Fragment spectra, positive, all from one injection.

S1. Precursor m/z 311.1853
strong (>30%): 209.117 [C12H17O3+] 237.112 [C13H17O4+ (C4H10O lost)]
medium (5-30%): 123.042 153.055 [C8H9O3+] 191.107 [C12H15O2+] 255.123 [C13H19O5+ (C4H8 lost)] 293.176 311.186 [C17H27O5+ (precursor)]
weak (<5%): 95.086 97.065 107.085 109.101 111.044 [C6H7O2+] 123.081 145.101 179.068 181.050 181.084 181.122 193.084 293.232 294.214
-> Tentative composition C17H27O5+. RT = 556 s

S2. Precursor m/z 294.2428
strong (>30%): 277.216 [C18H29O2+ (NH3 lost)]
medium (5-30%): 81.070 [C6H9+] 85.101 [C6H13+] 93.070 [C7H9+] 95.085 [C7H11+] 105.070 [C8H9+] 107.086 [C8H11+] 109.101 [C8H13+] 111.080 [C7H11O+] 113.096 [C7H13O+] 119.086 [C9H11+] 121.101 [C9H13+] 133.101 [C10H13+] 135.117 [C10H15+] 147.117 [C11H15+] 161.133 [C12H17+] 165.127 [C11H17O+] 170.118 [C9H16NO2+] 173.133 259.206 [C18H27O+ (H2O + NH3 lost)] 277.181 294.244 [C18H32NO2+ (precursor)]
-> Ion formula C18H32NO2+; adduct and structure open. RT = 559 s

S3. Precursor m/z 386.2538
strong (>30%): 97.101 [C7H13+] 107.085 [C8H11+] 109.101 [C8H13+] 125.096 [C8H13O+] 135.080 [C9H11O+] 153.091 [C9H13O2+] 170.117 [C9H16NO2+] 185.117 [C10H17O3+] 202.144 [C10H20NO3+] 203.128 [C10H19O4+]
medium (5-30%): 79.054 [C6H7+] 83.086 [C6H11+] 93.070 [C7H9+] 95.086 [C7H11+] 111.081 [C7H11O+] 123.042 139.075 [C8H11O2+] 152.106 156.102 [C8H14NO2+] 174.113 [C8H16NO3+] 345.167 350.229
-> Ion formula C20H36NO6+; adduct and structure open. RT = 559 s

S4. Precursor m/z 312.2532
strong (>30%): 85.101 [C6H13+] 109.101 [C8H13+] 113.096 [C7H13O+] 127.112 [C8H15O+] 147.117 [C11H15+] 165.127 [C11H17O+] 182.154 [C11H20NO+] 277.216 [C18H29O2+ (H2O + NH3 lost)] 294.243 [C18H32NO2+ (H2O lost)]
medium (5-30%): 81.070 [C6H9+] 83.086 [C6H11+] 93.070 [C7H9+] 95.086 [C7H11+] 105.070 [C8H9+] 107.086 [C8H11+] 119.086 [C9H11+] 123.117 [C9H15+] 133.101 [C10H13+] 149.096 [C10H13O+] 170.118 [C9H16NO2+] 187.133 [C10H19O3+] 259.206 [C18H27O+ (2 H2O + NH3 lost)]
-> Ion formula C18H34NO3+; adduct and structure open. RT = 565 s

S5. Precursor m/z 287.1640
strong (>30%): 229.122 [C15H17O2+ (C3H6O lost)] 287.163 [C18H23O3+ (precursor)]
medium (5-30%): 109.065 [C7H9O+] 121.065 [C8H9O+] 121.101 [C9H13+] 123.080 139.074 145.101 [C11H13+] 149.096 [C10H13O+] 157.101 [C12H13+] 159.116 [C12H15+] 171.117 [C13H15+] 183.117 [C14H15+] 185.133 [C14H17+] 187.112 [C13H15O+] 199.111 [C14H15O+ (C4H8O2 lost)] 211.111 [C15H15O+ (C3H8O2 lost)] 227.107 [C15H15O2+ (C3H8O lost)] 227.143 [C16H19O+ (C2H4O2 lost)] 241.161 245.153 [C16H21O2+ (C2H2O lost)] 269.154 [C18H21O2+ (H2O lost)]
-> Ion formula C18H23O3+; adduct and structure open. RT = 571 s

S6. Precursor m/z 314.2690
strong (>30%): 81.070 [C6H9+] 95.086 [C7H11+] 107.086 [C8H11+] 109.101 [C8H13+] 123.117 [C9H15+] 135.117 [C10H15+] 153.127 [C10H17O+] 170.118 [C9H16NO2+] 187.133 [C10H19O3+] 279.232 [C18H31O2+ (H2O + NH3 lost)] 296.259 [C18H34NO2+ (H2O lost)]
medium (5-30%): 83.086 [C6H11+] 93.070 [C7H9+] 97.101 [C7H13+] 121.101 [C9H13+] 125.096 [C8H13O+] 127.112 [C8H15O+] 133.101 [C10H13+] 172.133 [C9H18NO2+] 173.117 [C9H17O3+] 186.149 [C10H20NO2+] 261.222 [C18H29O+ (2 H2O + NH3 lost)]
-> Ion formula C18H36NO3+; adduct and structure open. RT = 571 s

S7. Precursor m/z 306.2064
strong (>30%): 113.060 [C6H9O2+] 205.122 [C13H17O2+] 289.180 [C18H25O3+ (NH3 lost)]
medium (5-30%): 85.065 [C5H9O+] 95.086 [C7H11+] 97.065 [C6H9O+] 99.044 [C5H7O2+] 101.060 [C5H9O2+] 109.065 [C7H9O+] 111.081 [C7H11O+] 123.081 145.101 [C11H13+] 159.117 [C12H15+] 169.101 179.106 [C11H15O2+] 187.112 [C13H15O+] 222.149 [C13H20NO2+ (C5H8O lost)] 231.138 [C15H19O2+ (C3H9NO lost)] 243.175 [C17H23O+ (CH5NO2 lost)] 271.170 [C18H23O2+ (H2O + NH3 lost)] 288.198 306.208 [C18H28NO3+ (precursor)]
-> Ion formula C18H28NO3+; adduct and structure open. RT = 572 s

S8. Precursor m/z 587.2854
strong (>30%): 81.034 [C5H5O+]
medium (5-30%): 111.044 [C6H7O2+] 123.042 137.058 153.055 [C8H9O3+] 179.068 181.084 197.078 209.078 237.109 359.152 569.272 587.291 [C32H43O10+ (precursor)]
weak (<5%): 95.049 [C6H7O+] 99.044 [C5H7O2+] 109.065 [C7H9O+] 113.060 [C6H9O2+] 165.054 [C9H9O3+] 267.120 299.090 299.127 499.234 [C28H35O8+ (C4H8O2 lost)]
-> Ion formula C32H43O10+; adduct and structure open. RT = 576 s

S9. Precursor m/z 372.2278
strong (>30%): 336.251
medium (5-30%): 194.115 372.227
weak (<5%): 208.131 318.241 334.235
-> No annotation. RT = 585 s

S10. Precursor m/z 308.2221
strong (>30%): 165.091 [C10H13O2+] 170.118 [C9H16NO2+] 179.107 [C11H15O2+] 291.195 [C18H27O3+ (NH3 lost)]
medium (5-30%): 79.054 [C6H7+] 81.034 [C5H5O+] 93.070 [C7H9+] 95.086 [C7H11+] 107.086 [C8H11+] 109.101 [C8H13+] 125.096 [C8H13O+] 135.080 [C9H11O+] 137.096 [C9H13O+] 151.112 [C10H15O+] 153.091 [C9H13O2+] 171.102 [C9H15O3+] 193.122 [C12H17O2+] 196.133 [C11H18NO2+] 245.190 [C17H25O+ (CH5NO2 lost)] 263.201 [C17H27O2+ (CH3NO lost)] 273.185 [C18H25O2+ (H2O + NH3 lost)] 308.223 [C18H30NO3+ (precursor)]
-> Ion formula C18H30NO3+; adduct and structure open. RT = 587 s

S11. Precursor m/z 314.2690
strong (>30%): 81.069 [C6H9+] 95.086 [C7H11+] 155.143 [C10H19O+] 251.237 [C17H31O+ (CH5NO2 lost)] 261.221 [C18H29O+ (2 H2O + NH3 lost)] 279.232 [C18H31O2+ (H2O + NH3 lost)] 296.259 [C18H34NO2+ (H2O lost)]
medium (5-30%): 85.100 [C6H13+] 93.070 [C7H9+] 97.101 [C7H13+] 107.086 [C8H11+] 109.101 [C8H13+] 121.101 [C9H13+] 123.117 [C9H15+] 125.096 [C8H13O+] 135.117 [C10H15+] 137.132 [C10H17+] 139.112 [C9H15O+] 141.127 [C9H17O+] 183.138 [C11H19O2+] 233.227 [C17H29+ (CH7NO3 lost)] 243.210 [C18H27+ (H9NO3 lost)]
-> Ion formula C18H36NO3+; adduct and structure open. RT = 593 s

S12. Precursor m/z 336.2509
strong (>30%): 336.252 [C18H35NNaO3+ (precursor)]
medium (5-30%): 95.086 [C7H11+] 97.065 [C6H9O+] 99.044 [C5H7O2+] 101.060 [C5H9O2+] 109.065 [C7H9O+] 109.101 [C8H13+] 113.060 [C6H9O2+] 115.075 [C6H11O2+] 121.101 [C9H13+] 123.080 181.122 [C11H17O2+] 259.169 273.185 287.165 295.168 301.180 319.191
weak (<5%): 90.977 95.049 [C6H7O+] 107.086 [C8H11+] 295.118
-> Ion formula C18H35NNaO3+; adduct and structure open. This ion alone may not settle the call. RT = 594 s

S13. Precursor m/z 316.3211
strong (>30%): 88.076 316.321 [C19H42NO2+ (precursor)]
medium (5-30%): 106.086 169.104 215.110 255.232
weak (<5%): 81.070 [C6H9+] 85.101 [C6H13+] 95.085 [C7H11+] 97.065 107.086 109.065 109.101 [C8H13+] 111.044 111.080 [C7H11O+] 113.060 123.117 [C9H15+] 135.117 [C10H15+] 186.131 203.179 232.137 243.102
-> Ion formula C19H42NO2+; adduct and structure open. RT = 595 s

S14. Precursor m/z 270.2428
strong (>30%): 81.070 [C6H9+] 83.086 [C6H11+] 85.101 [C6H13+] 95.086 [C7H11+] 97.101 [C7H13+] 113.096 [C7H13O+] 158.191 [C10H24N+] 217.195 [C16H25+ (2 H2O + NH3 lost)] 235.206 [C16H27O+ (H2O + NH3 lost)] 270.246
medium (5-30%): 107.085 [C8H11+] 109.101 [C8H13+] 111.117 [C8H15+] 119.086 [C9H11+] 121.101 [C9H13+] 123.117 [C9H15+] 133.101 [C10H13+] 135.117 [C10H15+] 137.132 [C10H17+] 147.117 [C11H15+] 225.222 [C15H29O+ (CH3NO lost)] 229.273
-> Ion formula C16H32NO2+; adduct and structure open. RT = 596 s

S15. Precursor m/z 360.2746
strong (>30%): 160.097 [C7H14NO3+] 227.201 [C14H27O2+] 360.274 [C19H38NO5+ (precursor)]
medium (5-30%): 95.086 [C7H11+] 97.065 [C6H9O+] 99.044 [C5H7O2+] 100.076 [C5H10NO+] 107.085 [C8H11+] 109.101 [C8H13+] 113.060 [C6H9O2+] 116.070 [C5H10NO2+] 123.080 128.071 [C6H10NO2+] 178.107 [C7H16NO4+]
weak (<5%): 81.070 [C6H9+] 101.060 [C5H9O2+] 109.065 [C7H9O+] 111.080 [C7H11O+] 115.075 [C6H11O2+] 121.101 [C9H13+] 133.101 [C10H13+] 343.190
-> Ion formula C19H38NO5+; adduct and structure open. RT = 597 s

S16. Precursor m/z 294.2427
strong (>30%): 81.070 [C6H9+] 93.070 [C7H9+] 95.086 [C7H11+] 99.080 [C6H11O+] 145.101 [C11H13+] 151.112 [C10H15O+] 161.133 [C12H17+] 175.148 [C13H19+] 179.143 [C12H19O+] 196.170 [C12H22NO+ (C6H10O lost)] 241.195 [C18H25+ (2 H2O + NH3 lost)] 259.206 [C18H27O+ (H2O + NH3 lost)] 277.216 [C18H29O2+ (NH3 lost)] 294.243 [C18H32NO2+ (precursor)]
medium (5-30%): 79.054 [C6H7+] 85.065 [C5H9O+] 107.086 [C8H11+] 119.086 [C9H11+] 121.101 [C9H13+] 133.101 [C10H13+] 135.117 [C10H15+] 163.112 [C11H15O+]
-> Ion formula C18H32NO2+; adduct and structure open. RT = 597 s

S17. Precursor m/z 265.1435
strong (>30%): 191.107 [C12H15O2+ (C3H6O2 lost)]
medium (5-30%): 109.101 [C8H13+] 149.024 [C8H5O3+] 163.112 [C11H15O+] 205.122 [C13H17O2+ (C2H4O2 lost)] 233.117 [C14H17O3+ (CH4O lost)] 265.142 [C15H21O4+ (precursor)]
weak (<5%): 93.070 95.085 [C7H11+] 107.086 109.064 121.101 123.081 131.086 135.080 145.101 159.117 [C12H15+] 177.090 191.069 205.084 233.154 251.126
-> Ion formula C15H21O4+; adduct and structure open. RT = 599 s

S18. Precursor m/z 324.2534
strong (>30%): 81.070 [C6H9+] 93.070 [C7H9+] 95.049 [C6H7O+] 95.086 [C7H11+] 123.080 151.076 [C9H11O2+] 151.112 [C10H15O+] 177.127 [C12H17O+] 257.190 [C18H25O+ (CH9NO2 lost)] 275.201 [C18H27O2+ (CH7NO lost)] 292.227 [C18H30NO2+ (CH4O lost)] 307.227 [C19H31O3+ (NH3 lost)] 324.253 [C19H34NO3+ (precursor)]
medium (5-30%): 79.054 [C6H7+] 105.070 [C8H9+] 107.086 [C8H11+] 109.101 [C8H13+] 133.101 [C10H13+] 140.107 159.117 [C12H15+] 172.133 [C9H18NO2+] 173.133 [C13H17+]
-> Ion formula C19H34NO3+; adduct and structure open. RT = 603 s

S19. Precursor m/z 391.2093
strong (>30%): 391.209 [C20H32NaO6+ (precursor)]
medium (5-30%): 149.023 [C8H5O3+]
weak (<5%): 81.070 [C6H9+] 95.085 [C7H11+] 97.065 [C6H9O+] 109.101 [C8H13+] 121.101 [C9H13+] 123.042 [C5H8NaO2+] 123.080 133.102 [C10H13+] 135.080 [C9H11O+] 137.096 [C9H13O+] 167.035 [C8H7O4+] 171.117 [C13H15+] 288.968 291.121 [C14H20NaO5+] 331.188 [C18H28NaO4+ (C2H4O2 lost)] 333.168 [C17H26NaO5+ (C3H6O lost)] 334.139 347.220 [C19H32NaO4+ (CO2 lost)] 349.199 [C18H30NaO5+ (C2H2O lost)] 373.239
-> Likely formula C20H32O6 ([M+Na]+, ion C20H32NaO6+). RT = 604 s

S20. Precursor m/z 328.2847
strong (>30%): 127.112 [C8H15O+] 186.149 [C10H20NO2+] 279.232 [C18H31O2+ (CH7NO lost)]
medium (5-30%): 81.070 [C6H9+] 93.070 [C7H9+] 95.086 [C7H11+] 109.101 [C8H13+] 119.086 [C9H11+] 135.117 [C10H15+] 137.096 [C9H13O+] 153.127 [C10H17O+] 154.123 [C9H16NO+] 169.122 [C10H17O2+] 170.154 [C10H20NO+] 261.221 [C18H29O+ (CH9NO2 lost)] 296.259 [C18H34NO2+ (CH4O lost)]
weak (<5%): 91.054 [C7H7+] 107.086 [C8H11+] 121.101 [C9H13+] 123.117 [C9H15+] 133.101 275.201
-> Ion formula C19H38NO3+; adduct and structure open. RT = 608 s

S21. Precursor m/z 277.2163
strong (>30%): 93.070 [C7H9+] 277.216 [C18H29O2+ (precursor)]
medium (5-30%): 79.054 [C6H7+] 81.070 [C6H9+] 95.085 [C7H11+] 105.070 [C8H9+] 107.085 [C8H11+] 109.101 [C8H13+] 119.085 [C9H11+] 121.101 [C9H13+] 123.080 133.101 [C10H13+] 135.117 [C10H15+] 147.117 [C11H15+] 149.133 [C11H17+] 161.096 [C11H13O+] 161.132 [C12H17+] 203.107 217.159 [C15H21O+ (C3H8O lost)] 231.211 [C17H27+ (CH2O2 lost)] 245.154 259.205 [C18H27O+ (H2O lost)]
-> Ion formula C18H29O2+; adduct and structure open. RT = 608 s

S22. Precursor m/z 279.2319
strong (>30%): 81.070 [C6H9+] 95.086 [C7H11+] 109.101 [C8H13+] 127.112 [C8H15O+] 135.117 [C10H15+] 279.232 [C18H31O2+ (precursor)]
medium (5-30%): 79.054 [C6H7+] 83.086 [C6H11+] 93.070 [C7H9+] 97.065 [C6H9O+] 107.086 [C8H11+] 119.086 [C9H11+] 121.101 [C9H13+] 123.081 123.117 [C9H15+] 137.096 [C9H13O+] 149.133 [C11H17+] 153.128 [C10H17O+] 169.122 [C10H17O2+] 221.115 243.211 [C18H27+ (2 H2O lost)] 261.221 [C18H29O+ (H2O lost)]
-> Ion formula C18H31O2+; adduct and structure open. RT = 615 s

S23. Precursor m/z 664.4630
strong (>30%): 89.060 [C4H9O2+] 133.086 [C6H13O3+] 233.190 [C16H25O+] 277.216 [C18H29O2+]
medium (5-30%): 87.044 [C4H7O2+] 97.065 [C6H9O+] 121.065 [C8H9O+] 123.080 131.071 [C6H11O3+] 147.081 [C10H11O+] 165.091 [C10H13O2+] 175.097 [C8H15O4+] 177.112 [C8H17O4+] 318.241 321.242 [C20H33O3+] 440.209 496.270 552.332 647.437 [C34H63O11+ (NH3 lost)] 664.461 [C34H66NO11+ (precursor)]
weak (<5%): 191.106 [C12H15O2+] 259.204
-> Likely formula C34H62O11 ([M+NH4]+, ion C34H66NO11+). RT = 623 s.
Structure candidates for C34H62O11 [M+NH4]+, most likely first: Oxtoxynol-10, CC(C)(C)CC(C)(C)c1ccc(OCCOCCOCCOCCOCCOCCOCCOCCOCCOCCO)cc1 0.48; CCCCCCCCc1ccc(OCCOCCOCCOCCOCCOCCOCCOCCOCCOCCO)cc1 0.10; none of these 0.42

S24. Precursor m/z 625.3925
strong (>30%): 123.042 [C5H8NaO2+] 137.058 [C6H10NaO2+] 181.084 [C8H14NaO3+] 193.084 [C9H14NaO3+] 207.100 [C10H16NaO3+] 237.110 [C11H18NaO4+]
medium (5-30%): 97.065 [C6H9O+] 121.063 [C6H10NaO+] 141.115 163.073 [C8H12NaO2+] 179.069 [C8H12NaO3+] 197.079 [C8H14NaO4+] 209.079 [C9H14NaO4+] 211.095 [C9H16NaO4+] 223.094 [C10H16NaO4+] 235.130 [C12H20NaO3+] 253.105 [C11H18NaO5+] 269.975 484.241
-> Likely formula C32H58O10 ([M+Na]+, ion C32H58NaO10+). This ion alone may not settle the call. RT = 625 s

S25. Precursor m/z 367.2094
strong (>30%): 123.042 [C5H8NaO2+] 137.057 [C6H10NaO2+] 179.068 [C8H12NaO3+] 237.110 [C11H18NaO4+]
medium (5-30%): 95.086 [C7H11+] 109.065 [C7H9O+] 109.101 [C8H13+] 121.063 [C6H10NaO+] 121.101 [C9H13+] 123.081 125.021 [C4H6NaO3+] 165.052 [C7H10NaO3+] 177.089 [C9H14NaO2+] 181.085 193.084 [C9H14NaO3+] 195.100 [C9H16NaO3+] 223.094 [C10H16NaO4+] 249.109 [C12H18NaO4+] 278.190 293.137 [C14H22NaO5+ (C4H10O lost)] 309.131 [C14H22NaO6+ (C4H10 lost)] 309.168 [C15H26NaO5+ (C3H6O lost)]
-> Likely formula C18H32O6 ([M+Na]+, ion C18H32NaO6+). RT = 628 s

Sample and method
Source given for the study: environmental samples
MS platform: Q Exactive
Run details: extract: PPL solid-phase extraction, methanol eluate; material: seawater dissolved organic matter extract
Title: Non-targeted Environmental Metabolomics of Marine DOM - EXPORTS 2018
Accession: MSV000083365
